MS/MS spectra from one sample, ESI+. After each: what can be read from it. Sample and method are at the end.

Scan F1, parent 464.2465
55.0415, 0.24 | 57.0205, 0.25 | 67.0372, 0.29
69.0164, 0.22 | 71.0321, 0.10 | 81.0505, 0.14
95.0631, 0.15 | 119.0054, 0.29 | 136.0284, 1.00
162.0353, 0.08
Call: Unknown. RT = 1.4 min

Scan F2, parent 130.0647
50.0148, 0.32 | 51.0232, 1.00 (C4H3+) | 52.0278, 0.04
62.0150, 0.06 | 63.0218, 0.21 (C5H3+) | 74.0148, 0.05
75.0160, 0.03 | 87.0157, 0.04
Call: [M+H]+ of Quinoline (C9H7N); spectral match. c1ccc2ncccc2c1 Stereochemistry is not determined. RT = 1.4 min

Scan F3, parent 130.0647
50.0137, 0.46 | 51.0224, 1.00 (C4H3+) | 52.0255, 0.05
62.0152, 0.12 | 63.0211, 0.07 (C5H3+) | 65.0378, 0.05
74.0144, 0.09 | 75.0209, 0.09 | 77.0371, 0.08 (C6H5+ phenyl)
87.0197, 0.04
Call: Neutral formula C9H7N ([M+H]+); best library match Quinoline, SMILES c1ccc2ncccc2c1. Regioisomers cannot be ruled out by MS2. Compound class: Organoheterocyclic compounds > Quinolines and derivatives. RT = 1.4 min

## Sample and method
Species: Antarctic bacteria
Mass spectrometer: Agilent QTOF
Preparation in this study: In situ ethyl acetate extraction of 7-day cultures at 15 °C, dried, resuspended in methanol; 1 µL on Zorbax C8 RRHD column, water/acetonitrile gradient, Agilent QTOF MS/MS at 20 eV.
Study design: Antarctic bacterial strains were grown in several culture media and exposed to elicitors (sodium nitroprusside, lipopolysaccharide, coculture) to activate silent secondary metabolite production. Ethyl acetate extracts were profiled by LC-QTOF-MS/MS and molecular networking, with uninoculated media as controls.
Medium: IMA
Study: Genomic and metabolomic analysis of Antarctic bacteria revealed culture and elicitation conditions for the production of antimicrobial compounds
